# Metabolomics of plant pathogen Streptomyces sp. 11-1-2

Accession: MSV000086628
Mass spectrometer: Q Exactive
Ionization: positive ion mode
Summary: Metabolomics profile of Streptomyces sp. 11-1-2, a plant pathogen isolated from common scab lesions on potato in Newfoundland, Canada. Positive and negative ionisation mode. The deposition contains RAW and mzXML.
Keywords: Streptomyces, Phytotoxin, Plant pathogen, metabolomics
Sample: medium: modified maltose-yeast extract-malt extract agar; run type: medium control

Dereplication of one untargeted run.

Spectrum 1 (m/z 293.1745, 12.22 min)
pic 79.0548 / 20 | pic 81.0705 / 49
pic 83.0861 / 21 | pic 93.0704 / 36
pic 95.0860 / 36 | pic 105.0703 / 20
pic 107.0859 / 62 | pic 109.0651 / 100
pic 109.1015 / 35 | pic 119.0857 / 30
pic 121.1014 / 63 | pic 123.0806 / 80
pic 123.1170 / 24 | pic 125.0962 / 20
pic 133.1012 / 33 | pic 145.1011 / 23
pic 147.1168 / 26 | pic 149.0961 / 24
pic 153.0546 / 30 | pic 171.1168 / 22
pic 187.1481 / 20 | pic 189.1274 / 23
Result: The ion is C17H25O4+.
Peak formulas, by exact mass: 189.1274: C13H17O+ (C4H8O3 lost); 187.1481: C14H19+ (C3H6O4 lost); 171.1168: C13H15+ (C4H10O4 lost); 153.0546: C8H9O3+ (C9H16O lost); 149.0961: C10H13O+ (C7H12O3 lost); 147.1168: C11H15+ (C6H10O4 lost); 145.1011: C11H13+ (C6H12O4 lost); 133.1012: C10H13+ (C7H12O4 lost); 125.0962: C8H13O+ (C9H12O3 lost); 123.1170: C9H15+ (C8H10O4 lost); 123.0806: C8H11O+ (C9H14O3 lost); 121.1014: C9H13+ (C8H12O4 lost); 119.0857: C9H11+ (C8H14O4 lost); 109.1015: C8H13+ (C9H12O4 lost); 109.0651: C7H9O+ (C10H16O3 lost); 107.0859: C8H11+ (C9H14O4 lost); 105.0703: C8H9+ (C9H16O4 lost); 95.0860: C7H11+ (C10H14O4 lost); 93.0704: C7H9+; 83.0861: C6H11+; 81.0705: C6H9+; 79.0548: C6H7+

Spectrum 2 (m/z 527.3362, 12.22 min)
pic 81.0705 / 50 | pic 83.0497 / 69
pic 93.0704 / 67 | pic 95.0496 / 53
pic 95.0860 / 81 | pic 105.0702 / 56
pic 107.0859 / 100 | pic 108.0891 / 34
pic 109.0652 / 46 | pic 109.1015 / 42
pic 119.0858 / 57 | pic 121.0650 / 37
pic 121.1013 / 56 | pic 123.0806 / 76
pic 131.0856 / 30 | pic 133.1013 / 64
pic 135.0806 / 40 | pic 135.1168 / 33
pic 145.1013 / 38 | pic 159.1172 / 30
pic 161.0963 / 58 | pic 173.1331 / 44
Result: Best ion formula, uncertain: C32H47O6+.
Peak formulas, by exact mass: 173.1331: C13H17+; 161.0963: C11H13O+; 159.1172: C12H15+; 145.1013: C11H13+; 135.1168: C10H15+; 135.0806: C9H11O+; 133.1013: C10H13+; 131.0856: C10H11+; 123.0806: C8H11O+; 121.1013: C9H13+; 121.0650: C8H9O+; 119.0858: C9H11+; 109.1015: C8H13+; 109.0652: C7H9O+; 107.0859: C8H11+; 105.0702: C8H9+; 95.0860: C7H11+; 95.0496: C6H7O+; 93.0704: C7H9+; 83.0497: C5H7O+; 81.0705: C6H9+

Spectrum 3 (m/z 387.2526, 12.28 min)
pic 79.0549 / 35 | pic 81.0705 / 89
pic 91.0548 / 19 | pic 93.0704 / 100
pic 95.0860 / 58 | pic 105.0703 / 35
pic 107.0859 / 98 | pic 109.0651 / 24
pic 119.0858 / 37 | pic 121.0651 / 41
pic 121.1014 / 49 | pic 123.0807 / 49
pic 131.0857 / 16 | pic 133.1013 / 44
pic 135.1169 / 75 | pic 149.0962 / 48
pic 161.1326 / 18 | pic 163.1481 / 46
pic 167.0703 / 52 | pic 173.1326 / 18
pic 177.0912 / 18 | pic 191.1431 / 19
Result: The ion is C24H35O4+.
Peak formulas, by exact mass: 191.1431: C13H19O+ (C11H16O3 lost); 177.0912: C11H13O2+; 173.1326: C13H17+; 167.0703: C9H11O3+; 163.1481: C12H19+; 161.1326: C12H17+; 149.0962: C10H13O+; 135.1169: C10H15+; 133.1013: C10H13+; 131.0857: C10H11+; 123.0807: C8H11O+; 121.1014: C9H13+; 121.0651: C8H9O+; 119.0858: C9H11+; 109.0651: C7H9O+; 107.0859: C8H11+; 105.0703: C8H9+; 95.0860: C7H11+; 93.0704: C7H9+; 91.0548: C7H7+; 81.0705: C6H9+; 79.0549: C6H7+

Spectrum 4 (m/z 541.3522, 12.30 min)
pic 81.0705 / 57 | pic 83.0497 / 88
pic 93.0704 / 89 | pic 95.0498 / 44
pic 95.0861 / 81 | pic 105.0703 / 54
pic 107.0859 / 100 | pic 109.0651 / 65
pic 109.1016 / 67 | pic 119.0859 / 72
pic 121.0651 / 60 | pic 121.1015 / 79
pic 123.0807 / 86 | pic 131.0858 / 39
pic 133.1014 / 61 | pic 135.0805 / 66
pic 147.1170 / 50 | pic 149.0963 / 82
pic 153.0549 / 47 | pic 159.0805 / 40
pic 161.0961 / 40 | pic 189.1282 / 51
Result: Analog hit: Cucurbitacin IIb | CC(C)(O)CCC(=O)C(C)(O)C1C(O)CC2(C)C3CC=C4C(CC(O)C(O)C4(C)C)C3(C)C(=O)CC12C | [M+H-2H2O]+ | delta +56.0262 | +C3H4O. That gives C33H49O6+. The link is tentative.
Peak formulas, by exact mass: 189.1282: C13H17O+; 161.0961: C11H13O+; 149.0963: C10H13O+; 147.1170: C11H15+; 135.0805: C9H11O+; 133.1014: C10H13+; 131.0858: C10H11+; 123.0807: C8H11O+; 121.1015: C9H13+; 121.0651: C8H9O+; 119.0859: C9H11+; 109.1016: C8H13+; 109.0651: C7H9O+; 107.0859: C8H11+; 105.0703: C8H9+; 95.0861: C7H11+; 95.0498: C6H7O+; 93.0704: C7H9+; 83.0497: C5H7O+; 81.0705: C6H9+

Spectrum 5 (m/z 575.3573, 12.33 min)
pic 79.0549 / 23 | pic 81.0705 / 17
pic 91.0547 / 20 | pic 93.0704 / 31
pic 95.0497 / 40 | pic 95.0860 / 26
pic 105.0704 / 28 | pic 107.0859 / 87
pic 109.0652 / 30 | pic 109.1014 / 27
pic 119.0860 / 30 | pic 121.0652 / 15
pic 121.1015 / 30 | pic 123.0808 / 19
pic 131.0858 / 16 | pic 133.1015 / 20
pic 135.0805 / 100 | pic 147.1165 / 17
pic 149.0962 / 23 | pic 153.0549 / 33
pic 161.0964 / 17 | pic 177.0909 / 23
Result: Best ion formula, uncertain: C33H51O8+.
Peak formulas, by exact mass: 177.0909: C11H13O2+; 161.0964: C11H13O+; 153.0549: C8H9O3+; 149.0962: C10H13O+; 147.1165: C11H15+; 135.0805: C9H11O+; 133.1015: C10H13+; 131.0858: C10H11+; 123.0808: C8H11O+; 121.1015: C9H13+; 121.0652: C8H9O+; 119.0860: C9H11+; 109.1014: C8H13+; 109.0652: C7H9O+; 107.0859: C8H11+; 105.0704: C8H9+; 95.0860: C7H11+; 95.0497: C6H7O+; 93.0704: C7H9+; 91.0547: C7H7+; 81.0705: C6H9+; 79.0549: C6H7+

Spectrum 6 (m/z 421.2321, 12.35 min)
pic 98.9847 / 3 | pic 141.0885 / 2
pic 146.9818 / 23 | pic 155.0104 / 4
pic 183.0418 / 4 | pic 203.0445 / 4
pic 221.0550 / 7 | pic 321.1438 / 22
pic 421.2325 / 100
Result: C18H39NaO7P+; most likely C18H39O7P as [M+Na]+. No structure assigned. Class: Organic phosphoric acids and derivatives.
Chance of each structure for C18H39O7P [M+Na]+: Tri(butoxyethyl)phosphate, CCCCOCCOP(=O)(OCCOCCCC)OCCOCCCC 17%; other 83%
Peak formulas, by exact mass: 421.2325: C18H39NaO7P+ precursor; 321.1438: C12H27NaO6P+ (C6H12O lost); 221.0550: C6H15NaO5P+; 203.0445: C6H13NaO4P+; 146.9818: C2H5NaO4P+; 141.0885: C6H14NaO2+

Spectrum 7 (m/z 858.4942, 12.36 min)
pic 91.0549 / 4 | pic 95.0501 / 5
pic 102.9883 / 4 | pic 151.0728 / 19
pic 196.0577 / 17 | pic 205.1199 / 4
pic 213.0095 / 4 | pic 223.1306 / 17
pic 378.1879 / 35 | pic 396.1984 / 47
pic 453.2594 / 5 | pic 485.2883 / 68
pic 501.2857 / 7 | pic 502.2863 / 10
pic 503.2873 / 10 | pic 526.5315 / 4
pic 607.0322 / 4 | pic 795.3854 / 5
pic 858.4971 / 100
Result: C45H73NNaO13+; most likely C45H73NO13 as [M+Na]+. No structure assigned. Class: Macrolides and analogues.
Chance of each structure for C45H73NO13 [M+Na]+: CC=CC1OC(O)(C(C)C(O)C(C)C2OC(=O)C(OC)=CC(C)=CC(C)C(O)C(CC)CC(C)CC(C)=CC=CC2O)CC(OC2CC(O)C(OC(N)=O)C(C)O2)C1C (in silico) 15%; CC=CC1OC(C(C)C(O)C(C)C2OC(=O)C(OC)=CC(C)=CC(C)C(O)C(C)C(O)C(C)CC(C)=CC=CC2OC)CC(OC2CC(O)C(OC(N)=O)C(C)O2)C1C 7%; other 78%
Peak formulas, by exact mass: 858.4971: C45H73NNaO13+ precursor; 503.2873: C25H43O10+; 502.2863: C21H44NO12+; 501.2857: C29H41O7+; 485.2883: C27H42NaO6+; 453.2594: C35H33+; 223.1306: C11H20NaO3+; 205.1199: C11H18NaO2+; 196.0577: C7H11NNaO4+; 151.0728: C7H12NaO2+; 95.0501: C6H7O+; 91.0549: C7H7+

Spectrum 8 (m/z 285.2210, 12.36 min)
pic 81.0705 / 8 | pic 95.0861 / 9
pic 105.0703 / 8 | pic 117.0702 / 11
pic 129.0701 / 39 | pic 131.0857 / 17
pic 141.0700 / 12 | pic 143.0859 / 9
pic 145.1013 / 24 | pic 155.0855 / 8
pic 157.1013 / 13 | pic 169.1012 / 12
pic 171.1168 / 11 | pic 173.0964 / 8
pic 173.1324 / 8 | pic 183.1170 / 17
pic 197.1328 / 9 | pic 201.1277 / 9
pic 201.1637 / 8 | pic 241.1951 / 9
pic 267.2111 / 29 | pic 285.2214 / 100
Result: The ion is C20H29O+.
Peak formulas, by exact mass: 285.2214: C20H29O+ precursor; 267.2111: C20H27+ (H2O lost); 241.1951: C18H25+ (C2H4O lost); 201.1637: C15H21+ (C5H8O lost); 201.1277: C14H17O+ (C6H12 lost); 197.1328: C15H17+ (C5H12O lost); 183.1170: C14H15+ (C6H14O lost); 173.1324: C13H17+ (C7H12O lost); 173.0964: C12H13O+ (C8H16 lost); 171.1168: C13H15+ (C7H14O lost); 169.1012: C13H13+ (C7H16O lost); 157.1013: C12H13+ (C8H16O lost); 155.0855: C12H11+ (C8H18O lost); 145.1013: C11H13+ (C9H16O lost); 143.0859: C11H11+ (C9H18O lost); 141.0700: C11H9+ (C9H20O lost); 131.0857: C10H11+ (C10H18O lost); 129.0701: C10H9+ (C10H20O lost); 117.0702: C9H9+ (C11H20O lost); 105.0703: C8H9+ (C12H20O lost); 95.0861: C7H11+ (C13H18O lost); 81.0705: C6H9+

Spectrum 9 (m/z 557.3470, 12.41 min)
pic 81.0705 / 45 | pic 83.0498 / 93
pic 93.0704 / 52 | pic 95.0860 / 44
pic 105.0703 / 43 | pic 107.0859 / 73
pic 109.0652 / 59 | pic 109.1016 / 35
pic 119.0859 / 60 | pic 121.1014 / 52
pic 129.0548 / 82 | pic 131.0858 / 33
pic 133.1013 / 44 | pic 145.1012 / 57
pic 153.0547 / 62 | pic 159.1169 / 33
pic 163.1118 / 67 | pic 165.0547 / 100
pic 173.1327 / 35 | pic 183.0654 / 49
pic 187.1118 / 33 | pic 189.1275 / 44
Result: The ion is C33H49O7+.
Peak formulas, by exact mass: 189.1275: C13H17O+; 187.1118: C13H15O+; 183.0654: C9H11O4+; 173.1327: C13H17+; 165.0547: C9H9O3+; 163.1118: C11H15O+; 159.1169: C12H15+; 153.0547: C8H9O3+; 145.1012: C11H13+; 133.1013: C10H13+; 131.0858: C10H11+; 129.0548: C6H9O3+; 121.1014: C9H13+; 119.0859: C9H11+; 109.1016: C8H13+; 109.0652: C7H9O+; 107.0859: C8H11+; 105.0703: C8H9+; 95.0860: C7H11+; 93.0704: C7H9+; 83.0498: C5H7O+; 81.0705: C6H9+

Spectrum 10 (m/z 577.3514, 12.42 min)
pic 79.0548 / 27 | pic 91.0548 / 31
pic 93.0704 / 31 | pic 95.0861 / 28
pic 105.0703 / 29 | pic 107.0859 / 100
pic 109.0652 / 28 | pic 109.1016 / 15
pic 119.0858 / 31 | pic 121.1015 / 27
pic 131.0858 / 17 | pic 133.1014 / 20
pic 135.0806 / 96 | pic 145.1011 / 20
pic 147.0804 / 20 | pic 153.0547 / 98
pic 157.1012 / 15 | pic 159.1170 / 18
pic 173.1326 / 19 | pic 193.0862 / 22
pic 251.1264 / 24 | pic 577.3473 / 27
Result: Precursor ion composition C36H49O6+; no structure assigned.
Peak formulas, by exact mass: 577.3473: C36H49O6+ precursor; 193.0862: C11H13O3+; 173.1326: C13H17+; 159.1170: C12H15+; 157.1012: C12H13+; 153.0547: C8H9O3+; 147.0804: C10H11O+; 145.1011: C11H13+; 135.0806: C9H11O+; 133.1014: C10H13+; 131.0858: C10H11+; 121.1015: C9H13+; 119.0858: C9H11+; 109.1016: C8H13+; 109.0652: C7H9O+; 107.0859: C8H11+; 105.0703: C8H9+; 95.0861: C7H11+; 93.0704: C7H9+; 91.0548: C7H7+; 79.0548: C6H7+

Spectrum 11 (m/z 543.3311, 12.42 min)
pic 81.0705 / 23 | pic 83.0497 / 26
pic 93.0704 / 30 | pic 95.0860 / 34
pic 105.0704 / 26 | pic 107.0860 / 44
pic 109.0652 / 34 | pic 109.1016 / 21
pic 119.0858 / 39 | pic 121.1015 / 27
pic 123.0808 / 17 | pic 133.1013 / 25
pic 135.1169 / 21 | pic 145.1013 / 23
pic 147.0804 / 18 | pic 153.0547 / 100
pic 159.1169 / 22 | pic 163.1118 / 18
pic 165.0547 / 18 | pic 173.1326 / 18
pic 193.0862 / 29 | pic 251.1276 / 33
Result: C32H47O7+; most likely C32H46O7 as [M+H]+. No structure assigned.
Peak formulas, by exact mass: 251.1276: C14H19O4+; 193.0862: C11H13O3+; 173.1326: C13H17+; 165.0547: C9H9O3+; 163.1118: C11H15O+; 159.1169: C12H15+; 153.0547: C8H9O3+; 147.0804: C10H11O+; 145.1013: C11H13+; 135.1169: C10H15+; 133.1013: C10H13+; 123.0808: C8H11O+; 121.1015: C9H13+; 119.0858: C9H11+; 109.1016: C8H13+; 109.0652: C7H9O+; 107.0860: C8H11+; 105.0704: C8H9+; 95.0860: C7H11+; 93.0704: C7H9+; 83.0497: C5H7O+; 81.0705: C6H9+

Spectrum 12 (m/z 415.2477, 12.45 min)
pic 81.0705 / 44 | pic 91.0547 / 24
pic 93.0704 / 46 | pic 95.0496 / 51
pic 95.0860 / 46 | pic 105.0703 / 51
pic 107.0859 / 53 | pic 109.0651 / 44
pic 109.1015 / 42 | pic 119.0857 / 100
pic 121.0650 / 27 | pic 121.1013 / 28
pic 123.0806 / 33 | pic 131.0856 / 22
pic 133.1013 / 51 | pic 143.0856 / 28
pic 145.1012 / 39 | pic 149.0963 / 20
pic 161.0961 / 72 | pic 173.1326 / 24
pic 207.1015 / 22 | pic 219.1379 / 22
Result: The ion is C25H35O5+.
Peak formulas, by exact mass: 219.1379: C14H19O2+ (C11H16O3 lost); 207.1015: C12H15O3+; 173.1326: C13H17+; 161.0961: C11H13O+; 149.0963: C10H13O+; 145.1012: C11H13+; 143.0856: C11H11+; 133.1013: C10H13+; 131.0856: C10H11+; 123.0806: C8H11O+; 121.1013: C9H13+; 121.0650: C8H9O+; 119.0857: C9H11+; 109.1015: C8H13+; 109.0651: C7H9O+; 107.0859: C8H11+; 105.0703: C8H9+; 95.0860: C7H11+; 95.0496: C6H7O+; 93.0704: C7H9+; 91.0547: C7H7+; 81.0705: C6H9+
